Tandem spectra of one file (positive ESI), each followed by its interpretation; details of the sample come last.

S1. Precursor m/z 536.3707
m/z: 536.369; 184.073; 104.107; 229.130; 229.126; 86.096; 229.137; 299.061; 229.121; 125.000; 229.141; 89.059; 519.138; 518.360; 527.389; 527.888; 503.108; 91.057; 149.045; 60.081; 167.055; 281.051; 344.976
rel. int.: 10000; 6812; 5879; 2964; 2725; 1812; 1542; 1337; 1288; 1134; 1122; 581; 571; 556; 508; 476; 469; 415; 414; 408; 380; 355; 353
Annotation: Assigned ions: 184.073 C5H15NO4P+, 125.000 C2H6O4P+, 104.107 C5H14NO+, 86.096 C5H12N+. Lipid: LPC 19:1 (C27H54NO7P, [M+H]+). Collision energy 30.

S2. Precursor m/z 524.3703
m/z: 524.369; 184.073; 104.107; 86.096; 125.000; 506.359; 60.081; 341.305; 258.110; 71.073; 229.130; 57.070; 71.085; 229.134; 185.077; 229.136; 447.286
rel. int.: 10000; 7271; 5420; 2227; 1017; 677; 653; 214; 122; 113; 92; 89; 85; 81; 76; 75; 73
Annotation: Peaks explained: 184.073 C5H15NO4P+, 125.000 C2H6O4P+, 104.107 C5H14NO+, 86.096 C5H12N+. Level 3: LPC 18:0 | C26H54NO7P | [M+H]+. Collision energy 30.

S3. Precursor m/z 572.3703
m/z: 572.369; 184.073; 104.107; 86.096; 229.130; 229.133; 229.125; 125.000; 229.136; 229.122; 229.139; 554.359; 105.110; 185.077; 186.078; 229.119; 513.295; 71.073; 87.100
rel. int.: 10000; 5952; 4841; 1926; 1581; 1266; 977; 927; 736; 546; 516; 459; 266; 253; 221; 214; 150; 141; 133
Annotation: [M+H]+ of LPC 22:4, C30H54NO7P. Collision energy 30.

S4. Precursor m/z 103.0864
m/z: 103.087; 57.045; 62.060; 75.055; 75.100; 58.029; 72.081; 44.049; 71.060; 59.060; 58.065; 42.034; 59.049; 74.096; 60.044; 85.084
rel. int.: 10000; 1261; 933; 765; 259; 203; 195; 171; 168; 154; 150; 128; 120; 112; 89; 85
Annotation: The ion is C4H11N2O+. Class: Organonitrogen compounds. Collision energy 30.

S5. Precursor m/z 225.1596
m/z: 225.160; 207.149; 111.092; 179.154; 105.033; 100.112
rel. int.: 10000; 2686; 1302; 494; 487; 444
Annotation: Likely formula C12H20N2O2 ([M+H]+, ion C12H21N2O2+). Collision energy 30.

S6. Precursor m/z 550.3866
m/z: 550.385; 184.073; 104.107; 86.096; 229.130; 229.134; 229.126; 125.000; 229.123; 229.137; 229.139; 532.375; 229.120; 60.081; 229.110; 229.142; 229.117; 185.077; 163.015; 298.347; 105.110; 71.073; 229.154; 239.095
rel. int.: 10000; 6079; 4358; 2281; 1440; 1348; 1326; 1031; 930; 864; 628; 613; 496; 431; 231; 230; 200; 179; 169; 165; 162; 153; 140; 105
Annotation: Fragments: 184.073 C5H15NO4P+, 104.107 C5H14NO+, 86.096 C5H12N+. LPC 20:1, C28H56NO7P, [M+H]+; lysophosphatidylcholine by its class-specific fragments. The chain is known only by its carbons and double bonds. Collision energy 30.

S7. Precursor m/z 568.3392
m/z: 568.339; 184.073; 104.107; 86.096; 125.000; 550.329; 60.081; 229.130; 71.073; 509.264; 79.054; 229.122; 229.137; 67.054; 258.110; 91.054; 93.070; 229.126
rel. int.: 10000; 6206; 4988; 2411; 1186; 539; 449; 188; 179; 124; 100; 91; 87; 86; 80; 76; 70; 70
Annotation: LPC 22:6, C30H50NO7P, [M+H]+; lysophosphatidylcholine by its class-specific fragments. Double-bond position and branching are not determined. Collision energy 30.

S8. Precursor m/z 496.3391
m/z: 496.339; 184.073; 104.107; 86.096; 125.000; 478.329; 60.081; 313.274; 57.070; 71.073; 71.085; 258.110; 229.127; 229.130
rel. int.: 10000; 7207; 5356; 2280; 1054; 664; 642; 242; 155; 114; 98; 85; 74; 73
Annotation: [M+H]+ of LPC 16:0, C24H50NO7P (rule-based lipid annotation). The spectrum gives chain length, not branching or attachment site. Collision energy 30.

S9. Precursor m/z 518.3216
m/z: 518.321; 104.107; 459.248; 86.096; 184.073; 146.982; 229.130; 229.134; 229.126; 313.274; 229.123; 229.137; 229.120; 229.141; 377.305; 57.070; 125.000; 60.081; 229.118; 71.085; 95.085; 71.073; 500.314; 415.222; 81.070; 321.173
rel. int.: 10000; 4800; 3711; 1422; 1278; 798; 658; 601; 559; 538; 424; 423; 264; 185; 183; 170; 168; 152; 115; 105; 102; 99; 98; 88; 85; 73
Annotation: Losses: C3H9N (trimethylamine) to 459.248. Diagnostic: 104.107 choline. C24H50NO7P, [M+Na]+: LPC 16:0 or an isomer (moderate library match). The spectrum gives chain length, not branching or attachment site. (lysophosphatidylcholine). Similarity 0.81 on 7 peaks. Collision energy 30.

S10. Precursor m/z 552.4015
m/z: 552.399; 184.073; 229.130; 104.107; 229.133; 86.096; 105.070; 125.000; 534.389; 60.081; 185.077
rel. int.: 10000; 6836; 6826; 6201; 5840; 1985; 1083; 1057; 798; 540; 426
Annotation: Lipid: LPC 20:0 (C28H58NO7P, [M+H]+). Collision energy 30.

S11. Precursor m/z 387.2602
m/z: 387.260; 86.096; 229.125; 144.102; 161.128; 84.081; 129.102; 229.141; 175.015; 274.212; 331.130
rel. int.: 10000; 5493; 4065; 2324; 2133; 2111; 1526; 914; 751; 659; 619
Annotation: Likely formula C18H34N4O5 ([M+H]+, ion C18H35N4O5+). Collision energy 30.
Ranked candidates for C18H34N4O5 [M+H]+: COC(=O)C(CCCCN)NC(=O)C(CC(C)C)NC(=O)C(C)NC(C)=O (in silico) 0.10 | none of these 0.90

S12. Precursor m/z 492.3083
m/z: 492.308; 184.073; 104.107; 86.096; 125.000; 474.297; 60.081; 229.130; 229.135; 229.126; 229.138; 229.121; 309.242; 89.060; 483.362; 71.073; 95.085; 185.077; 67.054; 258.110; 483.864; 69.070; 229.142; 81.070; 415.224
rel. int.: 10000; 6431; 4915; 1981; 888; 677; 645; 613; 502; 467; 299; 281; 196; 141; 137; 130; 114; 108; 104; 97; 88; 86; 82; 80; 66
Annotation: Assigned ions: 184.073 C5H15NO4P+, 104.107 C5H14NO+, 86.096 C5H12N+. [M+H]+ of LPC 16:2, C24H46NO7P (rule-based lipid annotation). Double-bond position and branching are not determined. Collision energy 30.

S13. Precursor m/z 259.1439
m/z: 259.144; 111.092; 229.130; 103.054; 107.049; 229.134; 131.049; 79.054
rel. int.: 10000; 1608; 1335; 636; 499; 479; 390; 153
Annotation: Likely formula C15H18N2O2 ([M+H]+, ion C15H19N2O2+). Collision energy 30.

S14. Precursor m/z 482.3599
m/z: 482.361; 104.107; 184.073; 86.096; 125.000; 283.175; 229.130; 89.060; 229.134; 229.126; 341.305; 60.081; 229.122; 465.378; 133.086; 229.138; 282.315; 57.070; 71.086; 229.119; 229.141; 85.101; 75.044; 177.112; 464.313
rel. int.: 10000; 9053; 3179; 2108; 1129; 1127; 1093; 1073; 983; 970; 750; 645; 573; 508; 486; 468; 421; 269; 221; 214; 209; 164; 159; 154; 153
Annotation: Tentative: LPC O-16:0 (C24H52NO6P, [M+H]+). Compound class: ether lysophosphatidylcholine. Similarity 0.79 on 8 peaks. Collision energy 30.

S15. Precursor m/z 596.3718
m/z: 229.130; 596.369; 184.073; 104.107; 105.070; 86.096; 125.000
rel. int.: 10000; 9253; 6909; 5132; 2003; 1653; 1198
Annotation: Lipid: LPC 24:6 (C32H54NO7P, [M+H]+). Collision energy 30.

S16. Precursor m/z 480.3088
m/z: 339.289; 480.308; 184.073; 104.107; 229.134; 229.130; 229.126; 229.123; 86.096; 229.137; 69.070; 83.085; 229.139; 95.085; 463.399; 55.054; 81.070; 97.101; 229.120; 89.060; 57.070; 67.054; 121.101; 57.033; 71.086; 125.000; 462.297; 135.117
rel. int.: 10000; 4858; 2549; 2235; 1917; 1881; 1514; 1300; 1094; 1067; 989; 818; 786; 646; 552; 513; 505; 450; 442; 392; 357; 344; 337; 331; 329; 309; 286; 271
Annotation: The ion is C23H47NO7P+. Class: Glycerophospholipids. Collision energy 30.

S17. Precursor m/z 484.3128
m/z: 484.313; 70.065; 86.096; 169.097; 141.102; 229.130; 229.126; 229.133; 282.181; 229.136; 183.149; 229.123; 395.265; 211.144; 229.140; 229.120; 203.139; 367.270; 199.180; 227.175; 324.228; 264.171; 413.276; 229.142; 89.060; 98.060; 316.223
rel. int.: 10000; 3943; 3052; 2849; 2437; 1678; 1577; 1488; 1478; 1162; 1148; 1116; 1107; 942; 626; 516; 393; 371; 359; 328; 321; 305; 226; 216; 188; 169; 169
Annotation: Likely formula C23H41N5O6 ([M+H]+, ion C23H42N5O6+). Class: Polypeptides. Collision energy 30.
Ranked candidates for C23H41N5O6 [M+H]+: CCC(C)C(N)C(=O)N1CCCC1C(=O)NC(C)C(=O)NC(C(=O)NC(C)C(=O)O)C(C)CC (in silico) 0.09 | CCC(C)C(NC(=O)C(C)NC(=O)C1CCCN1C(=O)C(N)CC(C)C)C(=O)NC(C)C(=O)O (in silico) 0.03 | none of these 0.88

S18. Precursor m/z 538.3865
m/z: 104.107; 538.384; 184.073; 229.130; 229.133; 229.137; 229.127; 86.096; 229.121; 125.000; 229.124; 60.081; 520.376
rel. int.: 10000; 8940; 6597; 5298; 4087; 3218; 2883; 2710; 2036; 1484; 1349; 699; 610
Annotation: Peaks explained: 184.073 C5H15NO4P+, 125.000 C2H6O4P+, 104.107 C5H14NO+, 86.096 C5H12N+. Level 3: LPC 19:0 | C27H56NO7P | [M+H]+. Collision energy 30.

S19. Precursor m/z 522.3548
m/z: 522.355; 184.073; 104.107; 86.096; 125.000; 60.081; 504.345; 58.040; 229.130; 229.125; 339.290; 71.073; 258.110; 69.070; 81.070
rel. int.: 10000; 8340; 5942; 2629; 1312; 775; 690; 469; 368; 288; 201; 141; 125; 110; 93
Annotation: Assigned ions: 504.345 C26H51NO6P+, 184.073 C5H15NO4P+, 125.000 C2H6O4P+, 104.107 C5H14NO+, 86.096 C5H12N+, 60.081 C3H10N+. Level 3: LPC 18:1 | C26H52NO7P | [M+H]+. Collision energy 30.

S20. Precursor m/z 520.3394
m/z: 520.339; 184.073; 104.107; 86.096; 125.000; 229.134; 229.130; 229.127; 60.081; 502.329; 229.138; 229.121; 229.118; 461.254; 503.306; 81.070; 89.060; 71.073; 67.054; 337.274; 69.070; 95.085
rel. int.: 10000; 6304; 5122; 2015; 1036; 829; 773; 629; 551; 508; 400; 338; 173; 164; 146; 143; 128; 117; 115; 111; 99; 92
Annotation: Level 3: LPC 18:2 | C26H50NO7P | [M+H]+. Double-bond position and branching are not determined. Collision energy 30.

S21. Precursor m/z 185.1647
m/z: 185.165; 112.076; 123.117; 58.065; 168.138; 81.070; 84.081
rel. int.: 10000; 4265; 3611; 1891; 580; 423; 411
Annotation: Fragment formulas: 168.138 C10H18NO+, 123.117 C9H15+, 112.076 C6H10NO+, 58.065 C3H8N+. The ion is C10H21N2O+. Collision energy 30.

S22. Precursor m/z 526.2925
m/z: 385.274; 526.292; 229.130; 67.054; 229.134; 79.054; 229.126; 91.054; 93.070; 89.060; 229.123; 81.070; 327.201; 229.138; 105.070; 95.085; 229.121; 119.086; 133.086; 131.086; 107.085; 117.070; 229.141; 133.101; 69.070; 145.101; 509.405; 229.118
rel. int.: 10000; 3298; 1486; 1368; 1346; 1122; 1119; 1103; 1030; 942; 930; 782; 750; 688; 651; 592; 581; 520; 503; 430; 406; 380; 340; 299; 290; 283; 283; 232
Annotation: Lipid: LPE 22:6 (C27H44NO7P, [M+H]+). Double-bond position and branching are not determined. Collision energy 30.
